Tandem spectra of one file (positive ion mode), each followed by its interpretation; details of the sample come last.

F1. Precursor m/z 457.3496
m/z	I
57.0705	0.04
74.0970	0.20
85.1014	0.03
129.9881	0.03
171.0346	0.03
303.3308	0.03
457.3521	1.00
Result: Unknown. Elutes at 807 s.

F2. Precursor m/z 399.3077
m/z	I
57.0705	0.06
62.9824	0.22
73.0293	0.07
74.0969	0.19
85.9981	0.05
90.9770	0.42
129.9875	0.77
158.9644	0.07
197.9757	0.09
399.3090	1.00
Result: Unknown. Elutes at 808 s.

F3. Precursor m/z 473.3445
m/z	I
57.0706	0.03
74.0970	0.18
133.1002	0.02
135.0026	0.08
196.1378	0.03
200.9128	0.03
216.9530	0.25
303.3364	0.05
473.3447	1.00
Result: No annotation. Elutes at 808 s.

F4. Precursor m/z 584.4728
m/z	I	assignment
57.0706	0.21	C4H9+
60.0450	0.15
74.0970	0.52
85.1016	0.08	C6H13+
89.0601	1.00	C4H9O2+
95.0858	0.13	C7H11+
133.0858	0.56
135.1168	0.08
177.1118	0.17	C8H17O4+
221.2569	0.15
Result: The ion is C30H66NO9+. Likely class: Organooxygen compounds. Confidence 0.97. Elutes at 808 s.

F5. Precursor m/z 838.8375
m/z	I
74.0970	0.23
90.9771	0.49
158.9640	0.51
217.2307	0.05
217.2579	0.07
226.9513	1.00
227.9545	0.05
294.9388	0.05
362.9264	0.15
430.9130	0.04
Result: No annotation. Elutes at 810 s.

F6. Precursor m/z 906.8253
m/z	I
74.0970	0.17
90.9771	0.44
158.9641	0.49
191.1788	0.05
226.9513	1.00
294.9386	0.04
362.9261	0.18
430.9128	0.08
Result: No annotation. Elutes at 812 s.

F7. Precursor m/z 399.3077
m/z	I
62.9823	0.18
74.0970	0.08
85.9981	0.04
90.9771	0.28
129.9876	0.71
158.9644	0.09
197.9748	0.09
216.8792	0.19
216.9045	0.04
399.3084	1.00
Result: Unknown. Elutes at 814 s.

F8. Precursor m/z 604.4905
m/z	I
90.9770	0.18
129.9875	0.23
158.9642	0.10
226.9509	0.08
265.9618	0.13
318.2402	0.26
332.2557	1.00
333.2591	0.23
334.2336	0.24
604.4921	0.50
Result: Not annotated. Elutes at 815 s.

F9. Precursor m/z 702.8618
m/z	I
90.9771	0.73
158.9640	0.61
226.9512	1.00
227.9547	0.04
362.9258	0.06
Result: Unknown. Elutes at 816 s.

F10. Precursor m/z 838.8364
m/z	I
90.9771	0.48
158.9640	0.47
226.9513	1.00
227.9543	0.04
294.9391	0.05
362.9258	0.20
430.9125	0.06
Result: Unassigned. Elutes at 816 s.

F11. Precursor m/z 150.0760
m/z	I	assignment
56.0502	0.33	C3H6N+ loss of C2H6O4
57.0342	0.41	C3H5O+ loss of C2H7NO3
86.0605	0.22	C4H8NO+ loss of CH2O2 + H2O
90.9037	0.25
104.0709	0.48	C4H10NO2+ loss of CH2O2
105.9633	0.25
116.9663	0.22
122.0813	0.30	C4H12NO3+ loss of CO
128.0193	0.20
132.0656	1.00	C5H10NO3+ loss of H2O
Result: Likely formula C5H11NO4 ([M+H]+, ion C5H12NO4+). Confidence 0.93. Elutes at 858 s.

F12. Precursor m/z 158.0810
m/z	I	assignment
56.0501	0.22	C3H6N+
57.0341	0.31	C3H5O+
72.0813	0.15	C4H10N+ loss of C3H2O3
100.0759	0.14	C5H10NO+ loss of C2H2O2
113.0598	0.14	C6H9O2+ loss of CH3NO
113.9639	0.15
128.0706	1.00	C6H10NO2+ loss of CH2O
132.0655	0.19	C5H10NO3+ loss of C2H2
133.0646	0.20
158.0809	0.53	C7H12NO3+ precursor
Result: The ion is C7H12NO3+. Confidence 0.97. Elutes at 863 s.

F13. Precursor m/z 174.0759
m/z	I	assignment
56.0502	0.31	C3H6N+
57.0342	1.00	C3H5O+
89.9642	0.23
104.0708	0.24	C4H10NO2+ loss of C3H2O2
128.0704	0.21	C6H10NO2+ loss of CH2O2
132.0656	0.22	C5H10NO3+ loss of C2H2O
132.0801	0.22
146.0812	0.39	C6H12NO3+ loss of CO
148.0969	0.49
174.0760	0.56	C7H12NO4+ precursor
Result: The ion is C7H12NO4+. Confidence 0.98. Elutes at 913 s.
Possible structures for C7H11NO4 [M+H]+ (probability): 2-(2-oxobutanoylamino)propanoic acid, CCC(=O)C(=O)NC(C)C(=O)O: 0.19; none of these: 0.81

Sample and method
Source given for the study: environmental samples
MS platform: Q Exactive HF
Study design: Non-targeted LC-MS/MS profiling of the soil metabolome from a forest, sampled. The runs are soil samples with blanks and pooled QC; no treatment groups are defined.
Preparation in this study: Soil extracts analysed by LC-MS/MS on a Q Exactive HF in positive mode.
Setting: forest
Material: forest soil
Method: positive mode LC-MS/MS, Q Exactive HF
Project: Tuebingen Forest Soil Meta-Metabolome
